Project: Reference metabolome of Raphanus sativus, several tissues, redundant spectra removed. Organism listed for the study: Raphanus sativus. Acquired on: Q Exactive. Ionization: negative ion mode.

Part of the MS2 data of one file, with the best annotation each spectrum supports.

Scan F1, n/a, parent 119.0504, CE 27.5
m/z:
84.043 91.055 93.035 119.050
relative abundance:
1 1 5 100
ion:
- [C7H7- (CO lost)] [C6H5O- (C2H2 lost)] [C8H7O- precursor]
Identity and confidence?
Ion C8H7O-, likely [M-H]- of C8H8O; structure open.
Structure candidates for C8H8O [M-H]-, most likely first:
- 4-Vinylphenol, [H]C=Cc1ccc(O)cc1: 30%
- 2-Ethenylphenol, C=Cc1ccccc1O: 7%
- not listed: 63%

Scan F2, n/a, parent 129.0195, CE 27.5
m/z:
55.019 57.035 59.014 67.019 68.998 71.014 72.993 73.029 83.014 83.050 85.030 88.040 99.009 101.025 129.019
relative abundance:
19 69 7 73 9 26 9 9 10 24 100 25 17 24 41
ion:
[C3H3O- (C2H2O3 lost)] [C3H5O- (C2O3 lost)] [C2H3O2- (C3H2O2 lost)] [C4H3O- (CH2O3 lost)] [C3HO2- (C2H4O2 lost)] [C3H3O2- (C2H2O2 lost)] [C2HO3- (C3H4O lost)] [C3H5O2- (C2O2 lost)] [C4H3O2- (CH2O2 lost)] - [C4H5O2- (CO2 lost)] - [C4H3O3- (CH2O lost)] [C4H5O3- (CO lost)] [C5H5O4- precursor]
Which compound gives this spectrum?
The ion is C5H5O4-.

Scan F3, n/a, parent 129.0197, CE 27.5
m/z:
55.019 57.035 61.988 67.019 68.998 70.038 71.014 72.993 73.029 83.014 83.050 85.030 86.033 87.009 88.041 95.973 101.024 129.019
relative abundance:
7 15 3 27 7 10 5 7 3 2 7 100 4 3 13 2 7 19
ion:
[C3H3O- (C2H2O3 lost)] [C3H5O- (C2O3 lost)] - [C4H3O- (CH2O3 lost)] [C3HO2- (C2H4O2 lost)] - [C3H3O2- (C2H2O2 lost)] [C2HO3- (C3H4O lost)] - - - [C4H5O2- (CO2 lost)] - - - - [C4H5O3- (CO lost)] [C5H5O4- precursor]
What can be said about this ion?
The ion is C5H5O4-.

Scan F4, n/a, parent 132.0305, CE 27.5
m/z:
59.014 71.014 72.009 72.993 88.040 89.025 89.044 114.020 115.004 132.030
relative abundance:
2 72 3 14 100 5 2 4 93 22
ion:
- [C3H3O2- (CH3NO2 lost)] - [C2HO3- (C2H5NO lost)] [C3H6NO2- (CO2 lost)] [C3H5O3- (HNCO lost)] - - [C4H3O4- (NH3 lost)] [C4H6NO4- precursor]
Annotation?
Aspartic acid, NC(CC(=O)O)C(=O)O; C4H7NO4, [M-H]-. No standard was run. Likely class: Carboxylic acids and derivatives.
Structure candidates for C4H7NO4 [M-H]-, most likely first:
- Aspartic acid, NC(CC(=O)O)C(=O)O: 95%
- not listed: 5%

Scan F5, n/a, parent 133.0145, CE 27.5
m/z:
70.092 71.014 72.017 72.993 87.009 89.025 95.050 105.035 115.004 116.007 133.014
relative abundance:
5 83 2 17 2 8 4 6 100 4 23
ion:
- [C3H3O2- (CH2O3 lost)] - [C2HO3- (C2H4O2 lost)] - [C3H5O3- (CO2 lost)] - - [C4H3O4- (H2O lost)] - [C4H5O5- precursor]
Identity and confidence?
The ion is C4H5O5-.

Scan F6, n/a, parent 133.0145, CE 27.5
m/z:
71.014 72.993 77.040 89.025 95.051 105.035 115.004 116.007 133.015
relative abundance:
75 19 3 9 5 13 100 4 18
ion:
[C3H3O2- (CH2O3 lost)] [C2HO3- (C2H4O2 lost)] - [C3H5O3- (CO2 lost)] - - [C4H3O4- (H2O lost)] - [C4H5O5- precursor]
Which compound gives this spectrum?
The ion is C4H5O5-.

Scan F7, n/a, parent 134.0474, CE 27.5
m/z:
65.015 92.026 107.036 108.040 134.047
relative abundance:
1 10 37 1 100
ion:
[C3HN2- (C2H3N3 lost)] [C4H2N3- (CH2N2 lost)] [C4H3N4- (HCN lost)] - [C5H4N5- precursor]
What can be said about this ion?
Neutral formula C5H5N5 ([M-H]-); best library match Adenine, SMILES Nc1nc[nH]c2ncnc1-2. Regioisomers cannot be ruled out by MS2.

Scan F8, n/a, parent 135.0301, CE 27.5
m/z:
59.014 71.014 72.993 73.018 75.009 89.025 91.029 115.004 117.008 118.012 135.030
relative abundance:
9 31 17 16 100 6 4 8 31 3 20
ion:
[C2H3O2- (C2H4O3 lost)] [C3H3O2- (CH2O2 + H2O lost)] [C2HO3- (C2H6O2 lost)] - [C2H3O3- (C2H4O2 lost)] [C3H5O3- (CH2O2 lost)] - - - - [C4H7O5- precursor]
What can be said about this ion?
The ion is C4H7O5-.

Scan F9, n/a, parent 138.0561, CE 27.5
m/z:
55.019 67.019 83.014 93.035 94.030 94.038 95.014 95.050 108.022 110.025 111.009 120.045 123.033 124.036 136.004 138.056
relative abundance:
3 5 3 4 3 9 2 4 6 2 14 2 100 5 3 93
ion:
- [C4H3O- (C3H5NO lost)] - - - - - - - - - - [C6H5NO2-•] - - [C7H8NO2- precursor]
Which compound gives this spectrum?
Ion C7H8NO2-, likely [M-H]- of C7H9NO2; structure open.

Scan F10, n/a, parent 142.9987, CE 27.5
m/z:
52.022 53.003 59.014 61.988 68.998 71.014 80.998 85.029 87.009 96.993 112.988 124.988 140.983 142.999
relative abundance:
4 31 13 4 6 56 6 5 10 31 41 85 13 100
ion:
- [C3HO- (C2H2O4 lost)] [C2H3O2- (C3O3 lost)] - [C3HO2- (C2H2O3 lost)] [C3H3O2- (C2O3 lost)] [C4HO2- (CH2O3 lost)] - [C3H3O3- (C2O2 lost)] [C4HO3- (CH2O2 lost)] [C4HO4- (CH2O lost)] - - [C5H3O5- precursor]
What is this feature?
The ion is C5H3O5-.

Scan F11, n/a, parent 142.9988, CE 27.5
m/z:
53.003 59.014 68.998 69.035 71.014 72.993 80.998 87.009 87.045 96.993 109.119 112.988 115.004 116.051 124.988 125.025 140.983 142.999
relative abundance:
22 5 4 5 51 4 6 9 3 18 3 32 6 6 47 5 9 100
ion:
[C3HO- (C2H2O4 lost)] [C2H3O2- (C3O3 lost)] [C3HO2- (C2H2O3 lost)] - [C3H3O2- (C2O3 lost)] [C2HO3- (C3H2O2 lost)] [C4HO2- (CH2O3 lost)] [C3H3O3- (C2O2 lost)] - [C4HO3- (CH2O2 lost)] - [C4HO4- (CH2O lost)] [C4H3O4- (CO lost)] - - - - [C5H3O5- precursor]
Identity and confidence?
The ion is C5H3O5-.

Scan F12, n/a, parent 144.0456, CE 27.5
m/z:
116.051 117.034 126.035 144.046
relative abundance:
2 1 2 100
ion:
[C8H6N- (CO lost)] [C8H5O- (HCN lost)] - [C9H6NO- precursor]
Which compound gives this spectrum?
Ion C9H6NO-, likely [M-H]- of C9H7NO; structure open.

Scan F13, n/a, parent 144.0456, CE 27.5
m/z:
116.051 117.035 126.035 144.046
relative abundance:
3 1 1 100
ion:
[C8H6N- (CO lost)] [C8H5O- (HCN lost)] - [C9H6NO- precursor]
Annotation?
Ion C9H6NO-, likely [M-H]- of C9H7NO; structure open.

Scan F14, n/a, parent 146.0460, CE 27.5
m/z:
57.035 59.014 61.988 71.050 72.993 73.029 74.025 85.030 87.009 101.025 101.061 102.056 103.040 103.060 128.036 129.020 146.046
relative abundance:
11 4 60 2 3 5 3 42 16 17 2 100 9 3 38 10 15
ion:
[C3H5O- (C2H3NO3 lost)] [C2H3O2- (C3H5NO2 lost)] - - - [C3H5O2- (C2H3NO2 lost)] - [C4H5O2- (CH3NO2 lost)] [C3H3O3- (C2H5NO lost)] [C4H5O3- (CH3NO lost)] - [C4H8NO2- (CO2 lost)] [C4H7O3- (HNCO lost)] - [C5H6NO3- (H2O lost)] [C5H5O4- (NH3 lost)] [C5H8NO4- precursor]
Which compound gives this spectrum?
The ion is C5H8NO4-. Likely class: Carboxylic acids and derivatives.

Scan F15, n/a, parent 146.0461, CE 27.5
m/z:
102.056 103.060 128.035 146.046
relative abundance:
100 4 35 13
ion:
[C4H8NO2- (CO2 lost)] - [C5H6NO3- (H2O lost)] [C5H8NO4- precursor]
What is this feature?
glutamic acid, NC(CCC(=O)O)C(=O)O; C5H9NO4, [M-H]-. No standard was run. Likely class: Carboxylic acids and derivatives.
Structure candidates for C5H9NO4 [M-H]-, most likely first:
- glutamic acid, NC(CCC(=O)O)C(=O)O: 96%
- not listed: 4%

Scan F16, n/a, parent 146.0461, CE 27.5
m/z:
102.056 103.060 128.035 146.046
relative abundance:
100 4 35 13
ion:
[C4H8NO2- (CO2 lost)] - [C5H6NO3- (H2O lost)] [C5H8NO4- precursor]
Identity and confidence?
glutamic acid, NC(CCC(=O)O)C(=O)O; C5H9NO4, [M-H]-. No standard was run.
Structure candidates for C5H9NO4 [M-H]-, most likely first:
- glutamic acid, NC(CCC(=O)O)C(=O)O: 96%
- not listed: 4%

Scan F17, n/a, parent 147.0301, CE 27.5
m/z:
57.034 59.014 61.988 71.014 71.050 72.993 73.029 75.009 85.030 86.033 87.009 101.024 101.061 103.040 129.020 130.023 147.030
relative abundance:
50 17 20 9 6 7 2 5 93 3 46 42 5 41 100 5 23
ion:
[C3H5O- (C2H2O4 lost)] [C2H3O2- (C3H4O3 lost)] - [C3H3O2- (C2H4O3 lost)] - [C2HO3- (C3H6O2 lost)] - [C2H3O3- (C3H4O2 lost)] [C4H5O2- (CH2O3 lost)] - [C3H3O3- (C2H4O2 lost)] [C4H5O3- (CH2O2 lost)] - [C4H7O3- (CO2 lost)] [C5H5O4- (H2O lost)] - [C5H7O5- precursor]
What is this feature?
The ion is C5H7O5-.

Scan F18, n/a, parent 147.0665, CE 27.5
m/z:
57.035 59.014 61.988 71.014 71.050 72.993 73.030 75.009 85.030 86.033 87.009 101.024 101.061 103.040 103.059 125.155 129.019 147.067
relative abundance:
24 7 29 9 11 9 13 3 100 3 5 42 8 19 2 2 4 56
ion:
[C3H5O- (C3H6O3 lost)] [C2H3O2- (C4H8O2 lost)] - [C3H3O2- (C3H8O2 lost)] [C4H7O- (C2H4O3 lost)] [C2HO3- (C4H10O lost)] [C3H5O2- (C3H6O2 lost)] - [C4H5O2- (C2H6O2 lost)] - [C3H3O3- (C3H8O lost)] [C4H5O3- (C2H6O lost)] [C5H9O2- (CH2O2 lost)] [C4H7O3- (C2H4O lost)] - - - [C6H11O4- precursor]
What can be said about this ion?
The ion is C6H11O4-.

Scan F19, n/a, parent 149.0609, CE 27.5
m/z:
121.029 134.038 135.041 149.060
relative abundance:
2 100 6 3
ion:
- [C8H6O2-•] - [C9H9O2- precursor]
Identity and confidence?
The ion is C9H9O2-.

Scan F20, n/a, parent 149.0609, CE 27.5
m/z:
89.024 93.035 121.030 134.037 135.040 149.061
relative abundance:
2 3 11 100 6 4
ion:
- - [C7H5O2- (C2H4 lost)] [C8H6O2-•] - [C9H9O2- precursor]
Best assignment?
The ion is C9H9O2-.
